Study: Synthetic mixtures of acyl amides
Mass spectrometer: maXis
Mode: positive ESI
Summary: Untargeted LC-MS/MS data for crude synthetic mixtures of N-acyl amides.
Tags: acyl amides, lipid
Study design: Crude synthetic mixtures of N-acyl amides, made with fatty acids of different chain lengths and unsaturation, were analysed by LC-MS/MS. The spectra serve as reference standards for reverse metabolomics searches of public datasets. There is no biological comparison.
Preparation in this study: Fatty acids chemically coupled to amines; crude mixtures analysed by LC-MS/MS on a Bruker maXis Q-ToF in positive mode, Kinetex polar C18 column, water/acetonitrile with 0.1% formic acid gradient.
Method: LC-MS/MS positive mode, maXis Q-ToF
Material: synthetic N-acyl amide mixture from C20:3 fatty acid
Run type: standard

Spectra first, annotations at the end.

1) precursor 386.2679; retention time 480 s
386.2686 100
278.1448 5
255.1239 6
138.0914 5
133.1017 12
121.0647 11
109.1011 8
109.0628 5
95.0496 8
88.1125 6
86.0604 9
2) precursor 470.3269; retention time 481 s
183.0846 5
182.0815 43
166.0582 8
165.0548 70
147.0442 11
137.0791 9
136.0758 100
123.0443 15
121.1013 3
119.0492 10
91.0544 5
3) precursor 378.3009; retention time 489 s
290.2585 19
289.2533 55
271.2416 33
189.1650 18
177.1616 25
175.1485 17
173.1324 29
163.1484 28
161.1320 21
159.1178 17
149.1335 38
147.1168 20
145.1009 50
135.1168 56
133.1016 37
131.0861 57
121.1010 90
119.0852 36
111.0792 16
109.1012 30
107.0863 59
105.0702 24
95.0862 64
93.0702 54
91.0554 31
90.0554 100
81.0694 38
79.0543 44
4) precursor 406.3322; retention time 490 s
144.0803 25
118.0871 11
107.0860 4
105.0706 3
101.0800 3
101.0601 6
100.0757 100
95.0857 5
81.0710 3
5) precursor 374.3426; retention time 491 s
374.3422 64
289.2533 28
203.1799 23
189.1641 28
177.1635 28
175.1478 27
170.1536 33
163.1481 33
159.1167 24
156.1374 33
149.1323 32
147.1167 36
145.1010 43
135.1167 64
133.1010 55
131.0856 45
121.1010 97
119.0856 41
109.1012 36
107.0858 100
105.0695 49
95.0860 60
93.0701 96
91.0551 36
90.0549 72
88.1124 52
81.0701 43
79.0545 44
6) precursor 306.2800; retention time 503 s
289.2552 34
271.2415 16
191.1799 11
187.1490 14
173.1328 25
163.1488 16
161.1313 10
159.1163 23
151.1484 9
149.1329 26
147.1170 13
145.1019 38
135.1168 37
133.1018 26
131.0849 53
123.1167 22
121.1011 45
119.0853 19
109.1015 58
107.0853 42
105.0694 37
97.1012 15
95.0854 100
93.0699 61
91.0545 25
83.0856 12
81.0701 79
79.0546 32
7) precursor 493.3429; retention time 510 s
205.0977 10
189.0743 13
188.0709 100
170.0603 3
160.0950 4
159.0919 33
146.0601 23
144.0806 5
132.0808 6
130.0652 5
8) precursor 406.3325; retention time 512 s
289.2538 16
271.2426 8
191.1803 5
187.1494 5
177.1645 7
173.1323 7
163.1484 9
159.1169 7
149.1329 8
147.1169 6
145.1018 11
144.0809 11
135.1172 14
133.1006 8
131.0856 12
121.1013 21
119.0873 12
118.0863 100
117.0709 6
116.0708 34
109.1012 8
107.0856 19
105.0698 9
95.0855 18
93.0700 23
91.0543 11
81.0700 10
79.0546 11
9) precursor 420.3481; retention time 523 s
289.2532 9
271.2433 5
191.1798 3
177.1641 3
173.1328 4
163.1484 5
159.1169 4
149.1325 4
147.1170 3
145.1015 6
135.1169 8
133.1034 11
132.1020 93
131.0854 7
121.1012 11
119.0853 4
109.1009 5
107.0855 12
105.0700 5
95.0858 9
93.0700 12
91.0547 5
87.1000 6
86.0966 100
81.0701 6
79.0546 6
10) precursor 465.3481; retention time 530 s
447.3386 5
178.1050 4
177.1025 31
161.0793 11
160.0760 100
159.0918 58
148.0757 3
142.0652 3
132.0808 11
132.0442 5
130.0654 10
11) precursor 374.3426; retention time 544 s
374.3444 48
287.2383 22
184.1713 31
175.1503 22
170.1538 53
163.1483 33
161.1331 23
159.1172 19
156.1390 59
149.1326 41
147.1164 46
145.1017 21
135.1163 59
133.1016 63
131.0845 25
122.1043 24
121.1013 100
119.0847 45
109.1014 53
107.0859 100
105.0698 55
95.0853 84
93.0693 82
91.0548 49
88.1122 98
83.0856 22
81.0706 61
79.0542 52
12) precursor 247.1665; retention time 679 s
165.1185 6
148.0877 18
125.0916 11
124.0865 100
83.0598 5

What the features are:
1 (386.2679): The ion is C22H37NNaO3+. Another ion of the same compound would help confirm this.
Peak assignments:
- 86.0604 C4H8NO+
- 88.1125 C5H14N+
- 95.0496 C6H7O+
- 109.0628 C5H10NaO+
- 109.1011 C8H13+
- 121.0647 C8H9O+
- 133.1017 C10H13+
- 138.0914 C8H12NO+
- 386.2686 C22H37NNaO3+ precursor
2 (470.3269): The ion is C29H44NO4+. Class: Carboxylic acids and derivatives.
Peak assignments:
- 91.0544 C7H7+
- 119.0492 C8H7O+
- 123.0443 C7H7O2+
- 136.0758 C8H10NO+
- 147.0442 C9H7O2+
- 165.0548 C9H9O3+
- 182.0815 C9H12NO3+
3 (378.3009): Lipid FA 20:3 amide of alanine (C23H39NO3, [M+H]+), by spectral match. Belongs to N-acyl amide.
Peak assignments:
- 79.0543 C6H7+
- 81.0694 C6H9+
- 90.0554 C3H8NO2+
- 93.0702 C7H9+
- 95.0862 C7H11+
- 105.0702 C8H9+
- 107.0863 C8H11+
- 109.1012 C8H13+
- 119.0852 C9H11+
- 121.1010 C9H13+
- 131.0861 C10H11+
- 133.1016 C10H13+
- 135.1168 C10H15+
- 145.1009 C11H13+
- 147.1168 C11H15+
- 149.1335 C11H17+
- 159.1178 C12H15+
- 161.1320 C12H17+
- 163.1484 C12H19+
- 173.1324 C13H17+
- 175.1485 C13H19+
- 271.2416 C20H31+ (C3H9NO3 lost)
- 289.2533 C20H33O+ (C3H7NO2 lost)
4 (406.3322): C25H44NO3+; most likely C25H43NO3 as [M+H]+. No structure assigned. Class: Carboxylic acids and derivatives.
Peak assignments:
- 95.0857 C7H11+
- 100.0757 C5H10NO+
- 101.0601 C5H9O2+
- 107.0860 C8H11+
- 118.0871 C5H12NO2+
5 (374.3426): C25H44NO+; most likely C25H43NO as [M+H]+. No structure assigned. Class: Fatty Acyls.
Chance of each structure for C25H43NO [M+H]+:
- CCCCC=CCC=CCC=CCC=CCCCCC(=O)NCCCCC (in silico) (0.17)
- something else (0.83)
Peak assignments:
- 79.0545 C6H7+
- 81.0701 C6H9+
- 88.1124 C5H14N+
- 91.0551 C7H7+
- 93.0701 C7H9+
- 95.0860 C7H11+
- 105.0695 C8H9+
- 107.0858 C8H11+
- 109.1012 C8H13+
- 119.0856 C9H11+
- 121.1010 C9H13+
- 131.0856 C10H11+
- 133.1010 C10H13+
- 135.1167 C10H15+
- 145.1010 C11H13+
- 147.1167 C11H15+
- 149.1323 C11H17+
- 159.1167 C12H15+
- 163.1481 C12H19+
- 170.1536 C10H20NO+
- 175.1478 C13H19+ (C12H25NO lost)
- 177.1635 C13H21+ (C12H23NO lost)
- 189.1641 C14H21+ (C11H23NO lost)
- 203.1799 C15H23+ (C10H21NO lost)
- 289.2533 C20H33O+ (C5H11N lost)
- 374.3422 C25H44NO+ precursor
6 (306.2800): The ion is C20H36NO+.
Peak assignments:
- 79.0546 C6H7+
- 81.0701 C6H9+
- 83.0856 C6H11+
- 91.0545 C7H7+
- 93.0699 C7H9+
- 95.0854 C7H11+
- 97.1012 C7H13+
- 105.0694 C8H9+
- 107.0853 C8H11+ (C12H25NO lost)
- 109.1015 C8H13+ (C12H23NO lost)
- 119.0853 C9H11+ (C11H25NO lost)
- 121.1011 C9H13+ (C11H23NO lost)
- 123.1167 C9H15+ (C11H21NO lost)
- 131.0849 C10H11+ (C10H25NO lost)
- 133.1018 C10H13+ (C10H23NO lost)
- 135.1168 C10H15+ (C10H21NO lost)
- 145.1019 C11H13+ (C9H23NO lost)
- 147.1170 C11H15+ (C9H21NO lost)
- 149.1329 C11H17+ (C9H19NO lost)
- 151.1484 C11H19+ (C9H17NO lost)
- 159.1163 C12H15+ (C8H21NO lost)
- 163.1488 C12H19+ (C8H17NO lost)
- 191.1799 C14H23+ (C6H13NO lost)
- 271.2415 C20H31+ (H2O + NH3 lost)
7 (493.3429): The ion is C31H45N2O3+. Class: Carboxylic acids and derivatives.
Peak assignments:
- 130.0652 C9H8N+
- 132.0808 C9H10N+
- 146.0601 C9H8NO+
- 159.0919 C10H11N2+
- 188.0709 C11H10NO2+
- 205.0977 C11H13N2O2+
8 (406.3325): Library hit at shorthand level: FA 20:3 amide of valine | C25H43NO3 | [M+H]+. Double-bond position and branching are not determined. Belongs to N-acyl amide.
Peak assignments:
- 79.0546 C6H7+
- 81.0700 C6H9+
- 91.0543 C7H7+
- 93.0700 C7H9+
- 95.0855 C7H11+
- 105.0698 C8H9+
- 107.0856 C8H11+
- 109.1012 C8H13+
- 116.0708 C5H10NO2+
- 117.0709 C9H9+
- 118.0863 C5H12NO2+
- 121.1013 C9H13+
- 131.0856 C10H11+
- 133.1006 C10H13+
- 135.1172 C10H15+
- 145.1018 C11H13+
- 147.1169 C11H15+
- 149.1329 C11H17+
- 159.1169 C12H15+
- 163.1484 C12H19+
- 173.1323 C13H17+
- 177.1645 C13H21+
- 191.1803 C14H23+
- 271.2426 C20H31+ (C5H13NO3 lost)
- 289.2538 C20H33O+ (C5H11NO2 lost)
9 (420.3481): C26H46NO3+; most likely C26H45NO3 as [M+H]+. No structure assigned. Class: Carboxylic acids and derivatives.
Peak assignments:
- 79.0546 C6H7+
- 81.0701 C6H9+
- 86.0966 C5H12N+
- 91.0547 C7H7+
- 93.0700 C7H9+
- 95.0858 C7H11+
- 105.0700 C8H9+
- 107.0855 C8H11+
- 109.1009 C8H13+
- 121.1012 C9H13+
- 131.0854 C10H11+
- 132.1020 C6H14NO2+
- 135.1169 C10H15+
- 145.1015 C11H13+
- 149.1325 C11H17+
- 163.1484 C12H19+
- 271.2433 C20H31+ (C6H15NO3 lost)
- 289.2532 C20H33O+ (C6H13NO2 lost)
10 (465.3481): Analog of FA 20:1 amide of serotonin; mass difference -4.0313, -H4. So [M+H]+ of C30H44N2O2. Likely change: four fewer hydrogens (two more double bonds or rings). The formula is firmer than the structure.
Peak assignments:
- 130.0654 C9H8N+
- 132.0442 C8H6NO+
- 132.0808 C9H10N+
- 159.0918 C10H11N2+
- 160.0760 C10H10NO+
- 177.1025 C10H13N2O+
- 447.3386 C30H43N2O+ (H2O lost)
11 (374.3426): C25H44NO+; most likely C25H43NO as [M+H]+. No structure assigned. Class: Fatty Acyls.
Chance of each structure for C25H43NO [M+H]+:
- CCCCC=CCC=CCC=CCC=CCCCCC(=O)NCCCCC (in silico) (0.17)
- something else (0.83)
Peak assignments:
- 79.0542 C6H7+
- 81.0706 C6H9+
- 83.0856 C6H11+
- 88.1122 C5H14N+
- 91.0548 C7H7+
- 93.0693 C7H9+
- 95.0853 C7H11+
- 105.0698 C8H9+
- 107.0859 C8H11+
- 109.1014 C8H13+
- 119.0847 C9H11+
- 121.1013 C9H13+
- 133.1016 C10H13+
- 135.1163 C10H15+
- 145.1017 C11H13+
- 147.1164 C11H15+
- 149.1326 C11H17+
- 156.1390 C9H18NO+
- 159.1172 C12H15+
- 161.1331 C12H17+
- 163.1483 C12H19+
- 170.1538 C10H20NO+
- 287.2383 C20H31O+ (C5H13N lost)
- 374.3444 C25H44NO+ precursor
12 (247.1665): The ion is C12H19N6+.
Peak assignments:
- 83.0598 C4H7N2+ (C8H12N4 lost)
- 124.0865 C6H10N3+ (C6H9N3 lost)
- 148.0877 C8H10N3+ (C4H9N3 lost)
